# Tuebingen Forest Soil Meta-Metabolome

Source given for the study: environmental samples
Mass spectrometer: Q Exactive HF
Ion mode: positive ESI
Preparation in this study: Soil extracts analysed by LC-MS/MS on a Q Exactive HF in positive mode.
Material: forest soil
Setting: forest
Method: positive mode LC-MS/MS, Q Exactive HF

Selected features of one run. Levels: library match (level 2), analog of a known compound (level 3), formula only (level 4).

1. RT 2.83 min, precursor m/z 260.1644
(105.0701,4) [C8H9+]
(107.0858,4) [C8H11+]
(119.0856,4) [C9H11+]
(120.0558,24)
(131.0856,8)
(143.0854,5) [C11H11+]
(145.1011,9)
(157.1011,4) [C12H13+]
(159.0804,5) [C11H11O+]
(171.1167,13) [C13H15+ (C3H7NO2 lost)]
(173.0963,5) [C12H13O+ (C4H9NO lost)]
(173.1324,13) [C13H17+ (C3H5NO2 lost)]
(175.0752,5) [C11H11O2+ (C5H11N lost)]
(175.1117,5) [C12H15O+ (C4H7NO lost)]
(189.1273,6) [C13H17O+ (C3H5NO lost)]
(199.1116,9) [C14H15O+ (C2H7NO lost)]
(201.1271,4) [C14H17O+ (C2H5NO lost)]
(203.1066,4) [C13H15O2+ (C3H7N lost)]
(217.1220,28) [C14H17O2+ (C2H5N lost)]
(242.0810,8)
(245.1166,4)
(260.1641,100) [C16H22NO2+ precursor]
Call: Composition C16H22NO2+; not identified further. Confidence 0.99.

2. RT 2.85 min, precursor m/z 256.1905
(57.0705,12) [C4H9+]
(74.0970,13) [C4H12N+]
(81.0703,11) [C6H9+]
(93.0703,8) [C7H9+]
(95.0859,13) [C7H11+]
(98.0967,100) [C6H12N+]
(105.0701,9) [C8H9+]
(107.0857,11) [C8H11+]
(119.0857,9) [C9H11+]
(123.0805,10)
(133.1012,13)
(140.1070,7) [C8H14NO+]
(143.0854,8) [C11H11+]
(157.1010,9) [C12H13+ (C2H13NO3 lost)]
(161.0958,8) [C11H13O+ (C3H13NO2 lost)]
(171.1164,7) [C13H15+ (CH11NO3 lost)]
(175.1116,11) [C12H15O+ (C2H11NO2 lost)]
(185.0961,7)
(198.1487,32) [C11H20NO2+ (C3H6O lost)]
(199.1117,10)
(213.0913,10)
(213.1266,11)
Call: Composition C14H26NO3+; not identified further. Confidence 0.98.

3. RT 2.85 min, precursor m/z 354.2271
(57.0706,9) [C4H9+]
(74.0970,100)
(125.0599,9) [C7H9O2+]
(137.0597,57) [C8H9O2+]
(151.0389,15) [C8H7O3+]
(153.0546,32) [C8H9O3+]
(165.0546,18) [C9H9O3+]
(175.0753,23) [C11H11O2+]
(177.0547,4) [C10H9O3+]
(187.0750,5) [C12H11O2+]
(233.0807,13)
(277.0840,5)
(285.0756,8)
(307.0959,6)
(321.1091,9)
(327.1225,7)
Call: Composition C19H32NO5+; not identified further. Confidence 0.99.

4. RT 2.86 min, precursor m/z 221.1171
(81.0704,56) [C6H9+]
(93.0703,71) [C7H9+]
(95.0859,55) [C7H11+]
(105.0702,81) [C8H9+]
(107.0858,82) [C8H11+]
(119.0857,100) [C9H11+]
(121.0649,54) [C8H9O+]
(121.1013,58)
(131.0856,53)
(133.1012,97)
(135.0805,76)
(147.1167,66) [C11H15+ (C2H2O3 lost)]
(159.1168,54)
(161.0960,78) [C11H13O+ (C2H4O2 lost)]
(163.1116,73) [C11H15O+ (C2H2O2 lost)]
(175.1118,78) [C12H15O+ (CH2O2 lost)]
(177.0546,59) [C10H9O3+ (C3H8 lost)]
(177.0908,65) [C11H13O2+ (C2H4O lost)]
(177.1274,53) [C12H17O+ (CO2 lost)]
(203.0703,65)
(205.1217,58)
(221.1165,95) [C13H17O3+ precursor]
Call: Composition C13H17O3+; not identified further. Confidence 0.99.

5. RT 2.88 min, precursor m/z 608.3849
(87.0445,11) [C4H7O2+]
(89.0602,100) [C4H9O2+]
(90.0633,4)
(133.0860,41)
(177.1119,8) [C8H17O4+]
Call: Level 3: C26H54O14 | [M+NH4]+ | HO-PEG13-OH or isomer | C(COCCOCCOCCO)OCCOCCOCCOCCOCCOCCOCCOCCOCCO

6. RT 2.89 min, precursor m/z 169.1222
(57.0342,9) [C3H5O+]
(57.0705,18) [C4H9+]
(67.0549,9) [C5H7+]
(71.0497,8) [C4H7O+ (C6H10O lost)]
(81.0704,18) [C6H9+ (C4H8O2 lost)]
(83.0496,22) [C5H7O+ (C5H10O lost)]
(85.0289,100) [C4H5O2+ (C6H12 lost)]
(93.0703,10) [C7H9+ (C3H8O2 lost)]
(95.0495,9) [C6H7O+ (C4H10O lost)]
(95.0859,10) [C7H11+ (C3H6O2 lost)]
(99.0444,12) [C5H7O2+ (C5H10 lost)]
(107.0858,26) [C8H11+ (C2H6O2 lost)]
(109.0650,28) [C7H9O+ (C3H8O lost)]
(109.1014,32) [C8H13+ (C2H4O2 lost)]
(111.0443,17) [C6H7O2+ (C4H10 lost)]
(113.0599,11) [C6H9O2+ (C4H8 lost)]
(123.0805,11)
(123.1169,18) [C9H15+ (CH2O2 lost)]
(125.0961,14) [C8H13O+ (C2H4O lost)]
(148.9769,11)
(151.1117,18) [C10H15O+ (H2O lost)]
(169.1221,25) [C10H17O2+ precursor]
Call: Ion C10H17O2+, likely [M+H]+ of C10H16O2; structure open. Confidence 0.91.

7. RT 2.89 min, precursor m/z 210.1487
(71.0498,13) [C4H7O+]
(81.0704,15) [C6H9+]
(91.0547,44) [C7H7+]
(93.0703,100) [C7H9+]
(95.0496,12) [C6H7O+]
(95.0859,10) [C7H11+]
(99.0444,28) [C5H7O2+]
(105.0702,16) [C8H9+]
(107.0858,20) [C8H11+]
(109.0287,13) [C6H5O2+]
(109.0651,11) [C7H9O+]
(109.1014,14) [C8H13+]
(110.0968,10) [C7H12N+]
(119.0857,13) [C9H11+ (C3H9NO2 lost)]
(121.1014,12)
(133.1012,45)
(147.0804,13)
(151.1117,21) [C10H15O+ (C2H5NO lost)]
(152.1057,12)
(165.0909,28) [C10H13O2+ (C2H7N lost)]
(167.1067,12) [C10H15O2+ (C2H5N lost)]
(168.1382,14) [C10H18NO+ (C2H2O lost)]
Call: Composition C12H20NO2+; not identified further. Confidence 0.96.

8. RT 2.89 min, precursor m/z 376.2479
(59.0499,11) [C3H7O+]
(60.0451,15)
(74.0970,22)
(107.0859,19) [C8H11+]
(109.1014,11) [C8H13+]
(121.1014,18)
(123.0806,17)
(123.1170,19) [C9H15+]
(131.0856,27)
(133.1012,11)
(145.1012,41)
(147.1169,13) [C11H15+]
(149.0961,24)
(171.1168,18) [C13H15+]
(197.1324,13) [C15H17+]
(243.1381,11) [C16H19O2+]
(253.1949,42) [C19H25+]
(254.1984,12)
(271.2054,40) [C19H27O+]
(299.2003,100) [C20H27O2+ (C2H7NO2 lost)]
(300.2030,28)
(376.2483,73) [C22H34NO4+ precursor]
Call: Composition C22H34NO4+; not identified further. Class: Prenol lipids. Confidence 1.00.

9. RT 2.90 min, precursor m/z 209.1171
(71.0497,27) [C4H7O+]
(81.0704,23) [C6H9+]
(91.0547,73) [C7H7+]
(93.0703,100) [C7H9+]
(95.0495,23) [C6H7O+]
(99.0444,66) [C5H7O2+]
(105.0702,25) [C8H9+]
(107.0858,39) [C8H11+]
(109.0286,28) [C6H5O2+]
(109.0650,30) [C7H9O+]
(109.1015,20) [C8H13+]
(119.0856,34) [C9H11+ (C3H6O3 lost)]
(121.1013,29)
(133.1011,44)
(135.0804,22)
(147.0804,26)
(149.0960,28)
(151.1117,31) [C10H15O+ (C2H2O2 lost)]
(152.1064,24)
(163.1117,28) [C11H15O+ (CH2O2 lost)]
(165.0909,56) [C10H13O2+ (C2H4O lost)]
(209.1161,30) [C12H17O3+ precursor]
Call: Composition C12H17O3+; not identified further. Confidence 0.97.

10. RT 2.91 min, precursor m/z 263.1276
(93.0703,13) [C7H9+]
(105.0701,15) [C8H9+]
(107.0858,16) [C8H11+]
(119.0857,14) [C9H11+]
(131.0856,28)
(143.0856,13) [C11H11+]
(145.1011,33)
(159.0805,11) [C11H11O+]
(159.1168,13)
(161.0597,12) [C10H9O2+]
(161.0960,12) [C11H13O+]
(171.1167,45) [C13H15+ (C2H4O4 lost)]
(173.1324,46) [C13H17+ (C2H2O4 lost)]
(175.0753,12) [C11H11O2+ (C4H8O2 lost)]
(175.1117,12) [C12H15O+ (C3H4O3 lost)]
(189.1272,18) [C13H17O+ (C2H2O3 lost)]
(199.1117,26) [C14H15O+ (CH2O2 + H2O lost)]
(217.1221,100) [C14H17O2+ (CH2O2 lost)]
(218.1257,16)
(219.1371,12)
(245.1165,12)
(263.1270,37) [C15H19O4+ precursor]
Call: Composition C15H19O4+; not identified further. Confidence 1.00.

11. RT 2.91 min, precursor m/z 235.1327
(93.0703,64) [C7H9+]
(105.0702,77) [C8H9+]
(107.0857,83) [C8H11+]
(109.0651,50) [C7H9O+]
(119.0856,76) [C9H11+]
(131.0856,67)
(133.1011,75)
(135.0804,64)
(145.1011,69)
(147.0805,52)
(147.1168,56) [C11H15+ (C3H4O3 lost)]
(149.0960,80)
(161.0960,60) [C11H13O+ (C3H6O2 lost)]
(173.0959,50) [C12H13O+ (C2H6O2 lost)]
(175.1117,78) [C12H15O+ (C2H4O2 lost)]
(177.0910,85) [C11H13O2+ (C3H6O lost)]
(189.0910,50) [C12H13O2+ (C2H6O lost)]
(189.1273,78) [C13H17O+ (CH2O2 lost)]
(191.1064,100) [C12H15O2+ (C2H4O lost)]
(217.1220,57) [C14H17O2+ (H2O lost)]
(219.1014,53) [C13H15O3+ (CH4 lost)]
(235.1320,80) [C14H19O3+ precursor]
Call: Composition C14H19O3+; not identified further. Confidence 1.00.

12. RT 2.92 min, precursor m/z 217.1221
(91.0546,26) [C7H7+]
(93.0703,32) [C7H9+]
(105.0701,47) [C8H9+]
(107.0858,44) [C8H11+]
(119.0856,32) [C9H11+ (C5H6O2 lost)]
(129.0699,27) [C10H9+ (C4H8O2 lost)]
(131.0856,88)
(143.0854,43) [C11H11+ (C3H6O2 lost)]
(145.1011,65)
(159.0804,40) [C11H11O+ (C3H6O lost)]
(159.1167,43)
(161.0959,26) [C11H13O+ (C3H4O lost)]
(171.1167,78) [C13H15+ (CH2O2 lost)]
(173.0962,32) [C12H13O+ (C2H4O lost)]
(173.1323,69) [C13H17+ (CO2 lost)]
(174.0675,28) [C11H10O2+•]
(175.0752,40) [C11H11O2+ (C3H6 lost)]
(189.0907,66) [C12H13O2+ (C2H4 lost)]
(189.1270,27) [C13H17O+ (CO lost)]
(199.1116,29) [C14H15O+ (H2O lost)]
(201.0910,30) [C13H13O2+ (CH4 lost)]
(217.1223,100) [C14H17O2+ precursor]
Call: Composition C14H17O2+; not identified further. Confidence 1.00. Co-elutes with 10, which gives this ion as a fragment: possibly formed in the source.

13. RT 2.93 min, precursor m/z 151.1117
(65.0392,29) [C5H5+ (C5H10O lost)]
(67.0549,33) [C5H7+ (C5H8O lost)]
(79.0548,38) [C6H7+ (C4H8O lost)]
(81.0704,52) [C6H9+ (C4H6O lost)]
(91.0547,23) [C7H7+ (C3H8O lost)]
(93.0339,80) [C6H5O+ (C4H10 lost)]
(93.0703,95) [C7H9+ (C3H6O lost)]
(95.0496,30) [C6H7O+ (C4H8 lost)]
(95.0859,30) [C7H11+ (C3H4O lost)]
(105.0702,37) [C8H9+ (C2H6O lost)]
(107.0858,100) [C8H11+ (C2H4O lost)]
(109.0650,52) [C7H9O+ (C3H6 lost)]
(109.1014,60) [C8H13+ (C2H2O lost)]
(111.0443,90)
(111.0807,17) [C7H11O+ (C3H4 lost)]
(117.0701,29) [C9H9+ (CH6O lost)]
(123.0806,27)
(123.1169,21) [C9H15+ (CO lost)]
(125.0598,71)
(133.1012,23)
(135.0804,75)
(151.1118,41) [C10H15O+ precursor]
Call: Composition C10H15O+; not identified further. Confidence 1.00. May be an in-source fragment of 7.

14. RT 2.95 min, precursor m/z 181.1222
(67.0548,16) [C5H7+]
(79.0547,15) [C6H7+]
(81.0704,19) [C6H9+]
(83.0860,20) [C6H11+ (C5H6O2 lost)]
(91.0546,16) [C7H7+ (C4H10O2 lost)]
(93.0703,51) [C7H9+ (C4H8O2 lost)]
(95.0859,40) [C7H11+ (C4H6O2 lost)]
(97.0652,13) [C6H9O+ (C5H8O lost)]
(100.1124,21)
(107.0858,31) [C8H11+ (C3H6O2 lost)]
(109.1014,30) [C8H13+ (C3H4O2 lost)]
(113.9638,21)
(119.0857,37) [C9H11+ (C2H6O2 lost)]
(121.1013,100)
(123.0805,28)
(125.0598,16) [C7H9O2+ (C4H8 lost)]
(135.0804,12)
(135.1168,35) [C10H15+ (CH2O2 lost)]
(137.0960,43) [C9H13O+ (C2H4O lost)]
(163.1116,24) [C11H15O+ (H2O lost)]
(165.0909,23) [C10H13O2+ (CH4 lost)]
(181.1222,14) [C11H17O2+ precursor]
Call: Composition C11H17O2+; not identified further. Confidence 1.00.

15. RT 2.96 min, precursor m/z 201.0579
(91.0547,11) [C7H7+]
(93.0703,10) [C7H9+]
(95.0860,17) [C7H11+]
(105.0702,11) [C8H9+ (CH4O3S lost)]
(109.1015,12) [C8H13+ (CO3S lost)]
(119.0857,38) [C9H11+ (H2O3S lost)]
(123.0442,13) [C7H7O2+ (C2H6OS lost)]
(131.0857,10)
(137.0961,31) [C9H13O+ (O2S lost)]
(138.0675,77) [C8H10O2+•]
(145.1011,12)
(147.0804,10)
(157.1012,16)
(159.0806,9)
(159.1168,10)
(161.0961,9)
(169.0317,11) [C8H9O2S+ (CH4O lost)]
(173.0965,8)
(175.1117,11)
(184.0554,19) [C9H12O2S+•]
(186.0348,31) [C8H10O3S+•]
(201.0578,100) [C9H13O3S+ precursor]
Call: Ion C9H13O3S+, likely [M+H]+ of C9H12O3S; structure open. Confidence 0.94.

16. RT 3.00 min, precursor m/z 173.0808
(57.0341,4) [C3H5O+]
(69.0340,100) [C4H5O+]
(70.0374,5)
(87.0445,26) [C4H7O2+ (C4H6O2 lost)]
(91.0546,5) [C7H7+ (CH6O4 lost)]
(105.0701,7)
(119.0856,7)
(129.0699,4)
(131.0854,5)
(145.1010,5)
(147.0803,7)
(147.1167,6)
Call: Composition C8H13O4+; not identified further. Confidence 0.96.

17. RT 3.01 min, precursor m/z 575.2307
(89.0600,4) [C4H9O2+]
(147.0236,7)
(165.0337,15)
(173.0390,9)
(191.0492,21)
(195.0624,12) [C8H12NaO4+]
(207.0439,8)
(213.0737,18) [C8H14NaO5+]
(215.0491,9)
(231.0716,5) [C6H15O9+]
(233.0598,47) [C16H9O2+]
(299.1100,100) [C12H20NaO7+]
(300.1136,13)
(301.0827,6)
(319.0965,12)
Call: Ion C24H40NaO14+, likely [2M+Na]+ of C12H20O7; structure open. Another ion of the same compound would help confirm this. Confidence 0.93.

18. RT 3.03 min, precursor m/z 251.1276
(81.0704,65) [C6H9+]
(85.0653,65) [C5H9O+]
(93.0703,94) [C7H9+]
(95.0859,66) [C7H11+]
(105.0701,86) [C8H9+]
(107.0858,90) [C8H11+]
(109.0650,75) [C7H9O+]
(119.0856,100) [C9H11+]
(121.1013,56)
(123.0805,82)
(133.1012,90)
(135.0803,65)
(145.1011,88)
(147.0803,57)
(147.1168,89) [C11H15+]
(149.0961,59)
(159.1168,65)
(163.1117,58) [C11H15O+ (C3H4O3 lost)]
(175.1117,80) [C12H15O+ (C2H4O3 lost)]
(189.1272,73) [C13H17O+ (CH2O3 lost)]
(205.1221,74) [C13H17O2+ (CH2O2 lost)]
(251.1272,61) [C14H19O4+ precursor]
Call: Composition C14H19O4+; not identified further. Confidence 1.00.

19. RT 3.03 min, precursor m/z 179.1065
(81.0704,19) [C6H9+ (C5H6O2 lost)]
(83.0860,18) [C6H11+ (C5H4O2 lost)]
(93.0703,42) [C7H9+ (C4H6O2 lost)]
(95.0495,35) [C6H7O+ (C5H8O lost)]
(95.0859,19) [C7H11+ (C4H4O2 lost)]
(100.1124,20)
(105.0701,25) [C8H9+ (C3H6O2 lost)]
(107.0858,37) [C8H11+ (C3H4O2 lost)]
(119.0856,26) [C9H11+ (C2H4O2 lost)]
(121.1013,100)
(123.0805,18)
(133.0648,17) [C9H9O+ (C2H6O lost)]
(133.1011,31)
(135.0804,24)
(135.1168,24) [C10H15+ (CO2 lost)]
(137.0961,15) [C9H13O+ (C2H2O lost)]
(140.1069,16)
(151.1117,15) [C10H15O+ (CO lost)]
(161.0596,54)
(161.0957,15) [C11H13O+ (H2O lost)]
(163.1116,22)
(179.1063,27) [C11H15O2+ precursor]
Call: Ion C11H15O2+, likely [M+H]+ of C11H14O2; structure open. Confidence 0.91.

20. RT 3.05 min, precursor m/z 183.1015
(67.0548,22) [C5H7+]
(69.0704,9) [C5H9+]
(81.0704,14) [C6H9+]
(85.0652,8) [C5H9O+ (C5H6O2 lost)]
(91.0546,21) [C7H7+ (C3H8O3 lost)]
(93.0702,22) [C7H9+ (C3H6O3 lost)]
(95.0858,46) [C7H11+ (C3H4O3 lost)]
(99.0807,11) [C6H11O+ (C4H4O2 lost)]
(105.0701,7) [C8H9+ (C2H6O3 lost)]
(107.0857,11) [C8H11+ (C2H4O3 lost)]
(109.1013,100) [C8H13+ (C2H2O3 lost)]
(110.1047,9)
(113.9638,13)
(119.0856,37) [C9H11+ (CH2O2 + H2O lost)]
(121.1012,14)
(123.0805,25)
(123.1168,9)
(125.0961,7) [C8H13O+ (C2H2O2 lost)]
(137.0960,37) [C9H13O+ (CH2O2 lost)]
(139.1116,8) [C9H15O+ (CO2 lost)]
(165.0908,21) [C10H13O2+ (H2O lost)]
(183.1012,24) [C10H15O3+ precursor]
Call: Composition C10H15O3+; not identified further. Confidence 1.00.

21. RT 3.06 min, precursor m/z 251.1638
(81.0704,68) [C6H9+]
(85.0653,66) [C5H9O+]
(93.0703,100) [C7H9+]
(95.0859,67) [C7H11+]
(105.0702,83) [C8H9+]
(107.0858,97) [C8H11+]
(109.0650,67) [C7H9O+]
(119.0856,87) [C9H11+]
(121.1013,61)
(123.0806,80)
(131.0855,61)
(133.1011,99)
(135.0804,61)
(145.1010,84)
(147.1168,83) [C11H15+]
(149.0961,61)
(159.1167,65)
(163.1116,55) [C11H15O+ (C4H8O2 lost)]
(175.1116,85) [C12H15O+ (C3H8O2 lost)]
(189.1272,64) [C13H17O+ (C2H6O2 lost)]
(191.1066,57) [C12H15O2+ (C3H8O lost)]
(205.1220,70) [C13H17O2+ (C2H6O lost)]
Call: Ion C15H23O3+, likely [M+H]+ of C15H22O3; structure open. Confidence 0.86.
Ranked candidates for C15H22O3 [M+H]+: 2-cis,4-trans-xanthoxin, CC(C=CC12OC1(C)CC(O)CC2(C)C)=CC=O 0.19 | not listed 0.81

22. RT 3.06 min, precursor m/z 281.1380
(74.0970,31)
(93.0702,25) [C7H9+]
(99.0444,50) [C5H7O2+]
(105.0701,21) [C8H9+]
(107.0858,35) [C8H11+]
(109.0650,21) [C7H9O+]
(119.0856,31) [C9H11+]
(123.0805,21)
(131.0855,26)
(133.1012,26)
(135.0804,26)
(145.1011,29)
(161.0962,24) [C11H13O+]
(171.1168,35) [C13H15+]
(173.1324,41) [C13H17+]
(175.1117,27) [C12H15O+]
(189.1273,32) [C13H17O+ (C2H4O4 lost)]
(199.1116,25) [C14H15O+ (CH6O4 lost)]
(217.1221,100) [C14H17O2+ (CH2O2 + H2O lost)]
(235.1322,23)
(263.1270,40)
(281.1388,31) [C15H21O5+ precursor]
Call: Ion C15H21O5+, likely [M+H]+ of C15H20O5; structure open. Confidence 0.93.

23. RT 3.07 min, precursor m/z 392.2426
(60.0451,23)
(74.0970,100)
(93.0701,23) [C7H9+]
(95.0861,20) [C7H11+]
(107.0859,25) [C8H11+]
(109.0653,20) [C7H9O+]
(109.1013,26) [C8H13+]
(133.1008,21)
(137.0599,22) [C8H9O2+]
(145.1012,26)
(147.0804,92)
(149.0962,29)
(151.0390,20) [C8H7O3+]
(161.0959,20) [C11H13O+]
(173.0960,20) [C12H13O+]
(175.1117,20) [C12H15O+]
(187.1117,31) [C13H15O+]
(251.1785,33)
(269.1891,67)
(297.1845,27)
(315.1944,37)
(392.2451,96) [C22H34NO5+ precursor]
Call: Composition C22H34NO5+; not identified further. Class: Prenol lipids. Confidence 1.00.

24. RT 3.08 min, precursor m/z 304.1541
(74.0970,12) [C4H12N+]
(107.0858,6) [C8H11+]
(119.0857,5) [C9H11+]
(120.0557,20)
(121.1013,5)
(131.0856,5)
(145.1013,5)
(173.0962,5) [C12H13O+]
(187.1117,5) [C13H15O+]
(199.1115,6) [C14H15O+]
(201.1271,5) [C14H17O+]
(212.1432,74) [C15H18N+ (C2H4O4 lost)]
(213.1465,13)
(215.1427,5) [C15H19O+ (C2H3NO3 lost)]
(241.1218,7)
(243.1374,9)
(248.1255,10)
(258.1488,5) [C16H20NO2+ (CH2O2 lost)]
(259.1324,7)
(276.1593,43) [C16H22NO3+ (CO lost)]
(277.1634,9)
(304.1542,100) [C17H22NO4+ precursor]
Call: Composition C17H22NO4+; not identified further. Confidence 0.98.

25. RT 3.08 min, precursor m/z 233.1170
(105.0701,84) [C8H9+]
(107.0857,68) [C8H11+]
(119.0856,89) [C9H11+]
(131.0855,72)
(133.1011,67)
(135.0805,51)
(145.1011,100)
(147.0804,55)
(147.1167,69) [C11H15+ (C3H2O3 lost)]
(157.1012,48) [C12H13+ (C2H4O3 lost)]
(159.1168,77)
(161.0959,63) [C11H13O+ (C3H4O2 lost)]
(171.1167,56) [C13H15+ (CH2O3 lost)]
(173.0961,69) [C12H13O+ (C2H4O2 lost)]
(175.0753,63) [C11H11O2+ (C3H6O lost)]
(175.1117,97) [C12H15O+ (C2H2O2 lost)]
(187.1118,72) [C13H15O+ (CH2O2 lost)]
(189.0907,74) [C12H13O2+ (C2H4O lost)]
(189.1271,88) [C13H17O+ (CO2 lost)]
(217.0962,65)
(217.1224,62)
(233.1181,83) [C14H17O3+ precursor]
Call: Composition C14H17O3+; not identified further. Another ion of the same compound would help confirm this. Confidence 0.98.
